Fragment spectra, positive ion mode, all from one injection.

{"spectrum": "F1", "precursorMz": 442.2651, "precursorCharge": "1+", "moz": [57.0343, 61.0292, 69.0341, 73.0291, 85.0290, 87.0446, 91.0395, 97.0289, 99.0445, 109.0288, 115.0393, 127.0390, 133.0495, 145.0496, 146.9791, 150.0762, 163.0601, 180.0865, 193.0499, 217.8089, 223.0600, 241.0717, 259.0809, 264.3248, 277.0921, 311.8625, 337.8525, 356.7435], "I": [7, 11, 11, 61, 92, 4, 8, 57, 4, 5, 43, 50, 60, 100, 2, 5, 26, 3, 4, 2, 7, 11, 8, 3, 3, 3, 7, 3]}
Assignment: 2-octoxy-6-[[(2S,3R,4S,5R)-3,4,5-trihydroxyoxan-2-yl]oxymethyl]oxane-3,4,5-triol, C19H36O10, [M+NH4]+, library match (level 2). SMILES O1C(COC2OCC(O)C(O)C2O)C(O)C(O)C(O)C1OCCCCCCCC Regioisomers cannot be ruled out by MS2. Compound class: Lipids and lipid-like molecules > Fatty Acyls. Retention time: 5.5 min.
Fragment ions: m/z 57.0343 C3H5O+; m/z 61.0292 C2H5O2+; m/z 69.0341 C4H5O+; m/z 73.0291 C3H5O2+; m/z 85.0290 C4H5O2+; m/z 87.0446 C4H7O2+; m/z 91.0395 C3H7O3+; m/z 97.0289 C5H5O2+; m/z 99.0445 C5H7O2+; m/z 109.0288 C6H5O2+; m/z 115.0393 C5H7O3+; m/z 127.0390 C6H7O3+; m/z 133.0495 C5H9O4+; m/z 145.0496 C6H9O4+; m/z 150.0762 C5H12NO4+; m/z 163.0601 C6H11O5+; m/z 193.0499 C10H9O4+; m/z 223.0600 C11H11O5+; m/z 241.0717 C11H13O6+

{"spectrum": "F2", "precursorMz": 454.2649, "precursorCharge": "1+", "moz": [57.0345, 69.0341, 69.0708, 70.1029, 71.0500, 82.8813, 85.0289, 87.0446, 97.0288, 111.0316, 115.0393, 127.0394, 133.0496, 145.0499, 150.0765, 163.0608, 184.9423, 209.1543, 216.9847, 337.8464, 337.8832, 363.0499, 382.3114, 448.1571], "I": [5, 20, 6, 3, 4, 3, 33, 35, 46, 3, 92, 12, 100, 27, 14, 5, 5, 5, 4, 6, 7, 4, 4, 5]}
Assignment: Likely formula C20H36O10 ([M+NH4]+, ion C20H40NO10+). Class: Fatty Acyls. Retention time: 5.7 min.
Fragment ions: m/z 57.0345 C3H5O+; m/z 69.0341 C4H5O+; m/z 69.0708 C5H9+; m/z 71.0500 C4H7O+; m/z 85.0289 C4H5O2+; m/z 87.0446 C4H7O2+; m/z 97.0288 C5H5O2+; m/z 115.0393 C5H7O3+; m/z 127.0394 C6H7O3+; m/z 133.0496 C5H9O4+; m/z 145.0499 C6H9O4+; m/z 150.0765 C5H12NO4+; m/z 163.0608 C6H11O5+; m/z 209.1543 C13H21O2+

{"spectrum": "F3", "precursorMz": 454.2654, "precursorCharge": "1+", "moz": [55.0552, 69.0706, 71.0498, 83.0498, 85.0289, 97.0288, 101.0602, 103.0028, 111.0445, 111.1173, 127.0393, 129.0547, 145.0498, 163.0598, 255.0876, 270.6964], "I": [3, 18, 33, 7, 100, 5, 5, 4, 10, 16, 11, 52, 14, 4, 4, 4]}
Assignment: Likely formula C20H36O10 ([M+NH4]+, ion C20H40NO10+). Class: Fatty Acyls. Retention time: 5.3 min.
Structure candidates for C20H36O10 [M+NH4]+, most likely first: C=CC(CCCCC)OC1OC(COC2OC(C)C(O)C(O)C2O)C(O)C(O)C1O (0.10); not listed (0.90)
Fragment ions: m/z 69.0706 C5H9+; m/z 71.0498 C4H7O+; m/z 83.0498 C5H7O+; m/z 85.0289 C4H5O2+; m/z 97.0288 C5H5O2+; m/z 101.0602 C5H9O2+; m/z 111.0445 C6H7O2+; m/z 111.1173 C8H15+; m/z 127.0393 C6H7O3+; m/z 129.0547 C6H9O3+; m/z 145.0498 C6H9O4+

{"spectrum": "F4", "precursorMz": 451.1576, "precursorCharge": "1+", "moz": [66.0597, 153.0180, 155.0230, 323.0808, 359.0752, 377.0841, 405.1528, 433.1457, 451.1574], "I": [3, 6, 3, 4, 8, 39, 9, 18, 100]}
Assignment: Likely formula C20H28O10 ([M+Na]+, ion C20H28NaO10+). Retention time: 5.0 min.
Fragment ions: m/z 153.0180 C7H5O4+; m/z 377.0841 C16H18NaO9+ (loss of C4H10O); m/z 405.1528 C19H26NaO8+ (loss of CH2O2); m/z 451.1574 C20H28NaO10+ (precursor)

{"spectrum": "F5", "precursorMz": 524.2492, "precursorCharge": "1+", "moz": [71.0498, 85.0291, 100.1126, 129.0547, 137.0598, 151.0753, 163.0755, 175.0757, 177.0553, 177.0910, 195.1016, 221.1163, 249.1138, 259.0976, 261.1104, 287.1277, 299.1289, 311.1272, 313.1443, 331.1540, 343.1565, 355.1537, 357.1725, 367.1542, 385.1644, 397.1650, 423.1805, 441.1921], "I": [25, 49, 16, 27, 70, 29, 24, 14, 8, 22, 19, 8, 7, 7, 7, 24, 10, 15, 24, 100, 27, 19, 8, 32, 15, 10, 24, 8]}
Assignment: Ion formula C26H38NO10+; adduct and structure open. Retention time: 5.2 min.
Fragment ions: m/z 71.0498 C4H7O+; m/z 85.0291 C4H5O2+; m/z 129.0547 C6H9O3+; m/z 137.0598 C8H9O2+; m/z 151.0753 C9H11O2+; m/z 163.0755 C10H11O2+; m/z 175.0757 C11H11O2+; m/z 177.0553 C10H9O3+; m/z 177.0910 C11H13O2+; m/z 195.1016 C11H15O3+; m/z 259.0976 C15H15O4+; m/z 287.1277 C17H19O4+; m/z 299.1289 C18H19O4+; m/z 313.1443 C19H21O4+; m/z 331.1540 C19H23O5+; m/z 343.1565 C23H21NO2+•; m/z 397.1650 C23H25O6+; m/z 423.1805 C25H27O6+; m/z 441.1921 C25H29O7+ (loss of CH9NO3)

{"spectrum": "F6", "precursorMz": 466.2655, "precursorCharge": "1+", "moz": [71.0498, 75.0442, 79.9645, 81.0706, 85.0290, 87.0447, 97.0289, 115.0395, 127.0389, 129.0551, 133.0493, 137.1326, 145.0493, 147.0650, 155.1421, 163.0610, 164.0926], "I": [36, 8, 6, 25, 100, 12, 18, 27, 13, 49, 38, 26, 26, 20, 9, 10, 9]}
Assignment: Likely formula C21H36O10 ([M+NH4]+, ion C21H40NO10+). Retention time: 5.3 min.
Fragment ions: m/z 71.0498 C4H7O+; m/z 75.0442 C3H7O2+; m/z 81.0706 C6H9+; m/z 85.0290 C4H5O2+; m/z 87.0447 C4H7O2+; m/z 97.0289 C5H5O2+; m/z 115.0395 C5H7O3+; m/z 127.0389 C6H7O3+; m/z 129.0551 C6H9O3+; m/z 133.0493 C5H9O4+; m/z 137.1326 C10H17+; m/z 145.0493 C6H9O4+; m/z 147.0650 C6H11O4+; m/z 163.0610 C6H11O5+; m/z 164.0926 C6H14NO4+

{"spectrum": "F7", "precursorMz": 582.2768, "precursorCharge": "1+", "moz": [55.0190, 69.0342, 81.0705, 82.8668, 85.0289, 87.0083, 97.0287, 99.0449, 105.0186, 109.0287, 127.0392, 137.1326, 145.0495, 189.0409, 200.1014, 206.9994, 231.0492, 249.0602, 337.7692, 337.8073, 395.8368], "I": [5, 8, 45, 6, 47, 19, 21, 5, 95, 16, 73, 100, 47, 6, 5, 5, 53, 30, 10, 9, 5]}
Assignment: Likely formula C25H40O14 ([M+NH4]+, ion C25H44NO14+). Retention time: 5.3 min.
Fragment ions: m/z 69.0342 C4H5O+; m/z 81.0705 C6H9+; m/z 85.0289 C4H5O2+; m/z 87.0083 C3H3O3+; m/z 97.0287 C5H5O2+; m/z 99.0449 C5H7O2+; m/z 105.0186 C3H5O4+; m/z 109.0287 C6H5O2+; m/z 127.0392 C6H7O3+; m/z 137.1326 C10H17+; m/z 145.0495 C6H9O4+; m/z 206.9994 C2H7O11+; m/z 249.0602 C9H13O8+

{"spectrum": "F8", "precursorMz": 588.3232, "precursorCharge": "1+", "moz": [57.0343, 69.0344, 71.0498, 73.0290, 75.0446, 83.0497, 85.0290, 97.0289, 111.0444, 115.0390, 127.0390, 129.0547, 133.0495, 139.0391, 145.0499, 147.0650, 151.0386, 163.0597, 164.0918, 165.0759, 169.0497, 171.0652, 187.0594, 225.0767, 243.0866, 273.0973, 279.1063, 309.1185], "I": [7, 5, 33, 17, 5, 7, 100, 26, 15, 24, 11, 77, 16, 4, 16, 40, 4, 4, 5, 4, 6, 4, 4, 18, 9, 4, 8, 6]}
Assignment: Likely formula C25H46O14 ([M+NH4]+, ion C25H50NO14+). Retention time: 5.2 min.
Fragment ions: m/z 57.0343 C3H5O+; m/z 69.0344 C4H5O+; m/z 71.0498 C4H7O+; m/z 73.0290 C3H5O2+; m/z 75.0446 C3H7O2+; m/z 83.0497 C5H7O+; m/z 85.0290 C4H5O2+; m/z 97.0289 C5H5O2+; m/z 111.0444 C6H7O2+; m/z 115.0390 C5H7O3+; m/z 127.0390 C6H7O3+; m/z 129.0547 C6H9O3+; m/z 133.0495 C5H9O4+; m/z 139.0391 C7H7O3+; m/z 145.0499 C6H9O4+; m/z 147.0650 C6H11O4+; m/z 151.0386 C8H7O3+; m/z 164.0918 C6H14NO4+; m/z 169.0497 C8H9O4+; m/z 171.0652 C8H11O4+; m/z 225.0767 C11H13O5+; m/z 243.0866 C11H15O6+; m/z 273.0973 C12H17O7+; m/z 309.1185 C12H21O9+

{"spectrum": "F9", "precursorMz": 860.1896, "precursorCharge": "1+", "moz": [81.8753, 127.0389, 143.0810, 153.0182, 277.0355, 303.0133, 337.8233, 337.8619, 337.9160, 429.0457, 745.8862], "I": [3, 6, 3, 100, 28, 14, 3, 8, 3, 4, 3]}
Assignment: Unknown. Retention time: 5.5 min.

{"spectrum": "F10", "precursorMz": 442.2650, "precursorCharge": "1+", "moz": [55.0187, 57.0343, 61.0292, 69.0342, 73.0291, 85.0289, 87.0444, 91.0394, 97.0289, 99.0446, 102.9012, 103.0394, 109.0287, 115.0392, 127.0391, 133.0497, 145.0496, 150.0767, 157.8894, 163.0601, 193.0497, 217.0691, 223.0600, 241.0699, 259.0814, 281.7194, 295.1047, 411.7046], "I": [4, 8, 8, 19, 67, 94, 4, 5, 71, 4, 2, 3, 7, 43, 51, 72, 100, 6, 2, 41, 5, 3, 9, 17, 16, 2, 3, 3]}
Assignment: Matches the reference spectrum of 2-octoxy-6-[[(2S,3R,4S,5R)-3,4,5-trihydroxyoxan-2-yl]oxymethyl]oxane-3,4,5-triol. Formula C19H36O10, ion [M+NH4]+, structure CCCCCCCCOC1OC(COC2OCC(O)C(O)C2O)C(O)C(O)C1O. A positional isomer or stereoisomer could give the same spectrum. (Lipids and lipid-like molecules > Fatty Acyls). Retention time: 5.2 min.
Fragment ions: m/z 55.0187 C3H3O+; m/z 57.0343 C3H5O+; m/z 61.0292 C2H5O2+; m/z 69.0342 C4H5O+; m/z 73.0291 C3H5O2+; m/z 85.0289 C4H5O2+; m/z 87.0444 C4H7O2+; m/z 91.0394 C3H7O3+; m/z 97.0289 C5H5O2+; m/z 99.0446 C5H7O2+; m/z 103.0394 C4H7O3+; m/z 109.0287 C6H5O2+; m/z 115.0392 C5H7O3+; m/z 127.0391 C6H7O3+; m/z 133.0497 C5H9O4+; m/z 145.0496 C6H9O4+; m/z 150.0767 C5H12NO4+; m/z 163.0601 C6H11O5+; m/z 193.0497 C10H9O4+; m/z 223.0600 C11H11O5+

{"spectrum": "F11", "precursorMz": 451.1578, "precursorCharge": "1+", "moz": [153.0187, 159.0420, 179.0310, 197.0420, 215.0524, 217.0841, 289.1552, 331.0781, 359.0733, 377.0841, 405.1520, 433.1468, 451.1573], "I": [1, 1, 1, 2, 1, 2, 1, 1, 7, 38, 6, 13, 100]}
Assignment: Likely formula C20H28O10 ([M+Na]+, ion C20H28NaO10+). Class: Organooxygen compounds. Retention time: 4.9 min.
Fragment ions: m/z 197.0420 C7H10NaO5+; m/z 217.0841 C11H14NaO3+; m/z 377.0841 C16H18NaO9+ (loss of C4H10O); m/z 405.1520 C19H26NaO8+ (loss of CH2O2); m/z 433.1468 C20H26NaO9+ (loss of H2O); m/z 451.1573 C20H28NaO10+ (precursor)

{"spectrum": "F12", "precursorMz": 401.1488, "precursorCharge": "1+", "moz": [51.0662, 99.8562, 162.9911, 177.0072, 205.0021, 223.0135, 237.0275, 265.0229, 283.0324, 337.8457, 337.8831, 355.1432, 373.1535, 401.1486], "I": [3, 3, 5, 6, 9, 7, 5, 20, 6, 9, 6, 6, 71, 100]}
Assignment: Unassigned. Retention time: 5.6 min.

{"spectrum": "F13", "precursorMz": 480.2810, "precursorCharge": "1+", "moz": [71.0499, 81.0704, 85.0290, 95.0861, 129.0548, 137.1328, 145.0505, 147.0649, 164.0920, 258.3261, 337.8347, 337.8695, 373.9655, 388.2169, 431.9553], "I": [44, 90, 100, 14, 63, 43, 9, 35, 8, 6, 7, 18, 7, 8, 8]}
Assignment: Likely formula C22H38O10 ([M+NH4]+, ion C22H42NO10+). Retention time: 5.5 min.
Fragment ions: m/z 71.0499 C4H7O+; m/z 81.0704 C6H9+; m/z 85.0290 C4H5O2+; m/z 95.0861 C7H11+; m/z 129.0548 C6H9O3+; m/z 137.1328 C10H17+; m/z 145.0505 C6H9O4+; m/z 147.0649 C6H11O4+; m/z 164.0920 C6H14NO4+

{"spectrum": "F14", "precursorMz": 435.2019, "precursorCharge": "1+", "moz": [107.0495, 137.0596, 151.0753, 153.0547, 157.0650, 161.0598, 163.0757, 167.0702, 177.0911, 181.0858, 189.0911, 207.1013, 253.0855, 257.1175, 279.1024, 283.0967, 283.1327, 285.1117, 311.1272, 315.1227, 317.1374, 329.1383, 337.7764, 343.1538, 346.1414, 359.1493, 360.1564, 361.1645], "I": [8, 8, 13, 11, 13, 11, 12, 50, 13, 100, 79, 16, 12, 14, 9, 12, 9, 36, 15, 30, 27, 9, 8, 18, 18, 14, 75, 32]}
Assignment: Ion formula C23H31O8+; adduct and structure open. Retention time: 5.0 min.
Fragment ions: m/z 107.0495 C7H7O+; m/z 137.0596 C8H9O2+; m/z 151.0753 C9H11O2+; m/z 153.0547 C8H9O3+; m/z 157.0650 C11H9O+; m/z 161.0598 C10H9O2+; m/z 163.0757 C10H11O2+; m/z 167.0702 C9H11O3+; m/z 177.0911 C11H13O2+; m/z 181.0858 C10H13O3+; m/z 189.0911 C12H13O2+; m/z 207.1013 C12H15O3+; m/z 257.1175 C16H17O3+; m/z 283.1327 C18H19O3+; m/z 285.1117 C17H17O4+; m/z 315.1227 C18H19O5+; m/z 329.1383 C19H21O5+; m/z 343.1538 C20H23O5+ (loss of C3H8O3); m/z 346.1414 C19H22O6+•; m/z 359.1493 C20H23O6+ (loss of C3H8O2); m/z 360.1564 C20H24O6+•; m/z 361.1645 C20H25O6+ (loss of C3H6O2)

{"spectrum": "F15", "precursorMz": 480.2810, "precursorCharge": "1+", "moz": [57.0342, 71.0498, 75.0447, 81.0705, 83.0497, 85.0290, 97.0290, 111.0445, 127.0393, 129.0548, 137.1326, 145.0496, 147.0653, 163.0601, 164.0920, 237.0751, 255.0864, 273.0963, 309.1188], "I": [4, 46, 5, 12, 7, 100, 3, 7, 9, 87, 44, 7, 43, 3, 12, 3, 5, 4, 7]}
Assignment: Likely formula C22H38O10 ([M+NH4]+, ion C22H42NO10+). Class: Prenol lipids. Retention time: 5.2 min.
Fragment ions: m/z 57.0342 C3H5O+; m/z 71.0498 C4H7O+; m/z 75.0447 C3H7O2+; m/z 81.0705 C6H9+; m/z 83.0497 C5H7O+; m/z 85.0290 C4H5O2+; m/z 111.0445 C6H7O2+; m/z 127.0393 C6H7O3+; m/z 129.0548 C6H9O3+; m/z 137.1326 C10H17+; m/z 145.0496 C6H9O4+; m/z 147.0653 C6H11O4+; m/z 164.0920 C6H14NO4+; m/z 255.0864 C12H15O6+; m/z 309.1188 C12H21O9+

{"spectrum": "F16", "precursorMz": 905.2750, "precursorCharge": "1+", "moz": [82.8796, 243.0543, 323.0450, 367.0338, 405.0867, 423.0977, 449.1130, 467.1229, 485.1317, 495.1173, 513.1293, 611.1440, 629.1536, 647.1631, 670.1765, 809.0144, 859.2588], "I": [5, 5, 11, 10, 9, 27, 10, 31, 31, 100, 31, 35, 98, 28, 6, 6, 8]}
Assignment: No annotation. Retention time: 5.6 min.

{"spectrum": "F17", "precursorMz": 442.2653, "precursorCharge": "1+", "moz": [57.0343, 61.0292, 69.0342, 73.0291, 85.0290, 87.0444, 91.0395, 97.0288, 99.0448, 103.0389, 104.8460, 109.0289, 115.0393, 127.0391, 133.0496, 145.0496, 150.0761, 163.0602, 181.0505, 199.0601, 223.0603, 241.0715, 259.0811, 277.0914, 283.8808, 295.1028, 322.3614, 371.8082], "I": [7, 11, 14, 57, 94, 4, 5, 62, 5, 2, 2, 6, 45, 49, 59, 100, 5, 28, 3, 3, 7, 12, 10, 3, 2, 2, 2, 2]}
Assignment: Putatively 2-octoxy-6-[[(2S,3R,4S,5R)-3,4,5-trihydroxyoxan-2-yl]oxymethyl]oxane-3,4,5-triol (C19H36O10, [M+NH4]+): OC1C(OCC2OC(OCCCCCCCC)C(O)C(O)C2O)OCC(O)C1O A positional isomer or stereoisomer could give the same spectrum. Retention time: 5.4 min.
Fragment ions: m/z 57.0343 C3H5O+; m/z 61.0292 C2H5O2+; m/z 69.0342 C4H5O+; m/z 73.0291 C3H5O2+; m/z 85.0290 C4H5O2+; m/z 87.0444 C4H7O2+; m/z 91.0395 C3H7O3+; m/z 97.0288 C5H5O2+; m/z 99.0448 C5H7O2+; m/z 103.0389 C4H7O3+; m/z 109.0289 C6H5O2+; m/z 115.0393 C5H7O3+; m/z 127.0391 C6H7O3+; m/z 133.0496 C5H9O4+; m/z 145.0496 C6H9O4+; m/z 150.0761 C5H12NO4+; m/z 163.0602 C6H11O5+; m/z 181.0505 C9H9O4+; m/z 199.0601 C9H11O5+; m/z 223.0603 C11H11O5+; m/z 241.0715 C11H13O6+

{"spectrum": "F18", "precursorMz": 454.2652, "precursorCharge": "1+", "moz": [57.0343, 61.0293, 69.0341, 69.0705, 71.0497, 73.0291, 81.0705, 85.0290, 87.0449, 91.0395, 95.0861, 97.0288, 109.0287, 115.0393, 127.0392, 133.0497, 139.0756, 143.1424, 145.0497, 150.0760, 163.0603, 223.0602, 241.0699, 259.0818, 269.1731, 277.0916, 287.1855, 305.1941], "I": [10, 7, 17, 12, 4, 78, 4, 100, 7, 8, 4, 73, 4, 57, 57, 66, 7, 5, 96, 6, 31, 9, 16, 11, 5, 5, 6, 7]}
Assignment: Likely formula C20H36O10 ([M+NH4]+, ion C20H40NO10+). Class: Fatty Acyls. Retention time: 5.6 min.
Fragment ions: m/z 57.0343 C3H5O+; m/z 61.0293 C2H5O2+; m/z 69.0341 C4H5O+; m/z 69.0705 C5H9+; m/z 71.0497 C4H7O+; m/z 73.0291 C3H5O2+; m/z 85.0290 C4H5O2+; m/z 87.0449 C4H7O2+; m/z 91.0395 C3H7O3+; m/z 97.0288 C5H5O2+; m/z 115.0393 C5H7O3+; m/z 127.0392 C6H7O3+; m/z 133.0497 C5H9O4+; m/z 139.0756 C8H11O2+; m/z 143.1424 C9H19O+; m/z 145.0497 C6H9O4+; m/z 150.0760 C5H12NO4+; m/z 163.0603 C6H11O5+; m/z 223.0602 C11H11O5+; m/z 287.1855 C15H27O5+

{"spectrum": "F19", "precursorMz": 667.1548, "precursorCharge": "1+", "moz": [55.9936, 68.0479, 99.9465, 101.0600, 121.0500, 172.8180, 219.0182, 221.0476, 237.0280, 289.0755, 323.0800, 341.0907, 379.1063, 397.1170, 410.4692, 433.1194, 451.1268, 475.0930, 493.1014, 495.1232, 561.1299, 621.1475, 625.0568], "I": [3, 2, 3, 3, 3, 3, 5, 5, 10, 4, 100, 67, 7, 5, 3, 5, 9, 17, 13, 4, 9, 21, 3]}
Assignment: No annotation. Retention time: 5.0 min.

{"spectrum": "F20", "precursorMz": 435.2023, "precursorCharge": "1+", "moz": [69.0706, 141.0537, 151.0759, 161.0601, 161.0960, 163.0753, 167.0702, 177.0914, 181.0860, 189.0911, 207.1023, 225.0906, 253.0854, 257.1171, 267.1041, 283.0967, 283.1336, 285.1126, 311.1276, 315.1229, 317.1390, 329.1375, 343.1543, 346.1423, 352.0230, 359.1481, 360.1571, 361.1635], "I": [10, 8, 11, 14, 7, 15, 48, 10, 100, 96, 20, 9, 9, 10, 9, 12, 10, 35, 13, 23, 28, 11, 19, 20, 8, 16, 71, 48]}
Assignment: Ion formula C23H31O8+; adduct and structure open. Retention time: 5.0 min.
Fragment ions: m/z 69.0706 C5H9+; m/z 151.0759 C9H11O2+; m/z 161.0601 C10H9O2+; m/z 161.0960 C11H13O+; m/z 163.0753 C10H11O2+; m/z 167.0702 C9H11O3+; m/z 177.0914 C11H13O2+; m/z 181.0860 C10H13O3+; m/z 189.0911 C12H13O2+; m/z 207.1023 C12H15O3+; m/z 225.0906 C15H13O2+; m/z 257.1171 C16H17O3+; m/z 283.1336 C18H19O3+; m/z 285.1126 C17H17O4+; m/z 315.1229 C18H19O5+; m/z 317.1390 C18H21O5+; m/z 343.1543 C20H23O5+ (loss of C3H8O3); m/z 346.1423 C19H22O6+•; m/z 360.1571 C20H24O6+•

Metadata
Source: Loropetalum chinense
MS platform: Orbitrap Fusion
Run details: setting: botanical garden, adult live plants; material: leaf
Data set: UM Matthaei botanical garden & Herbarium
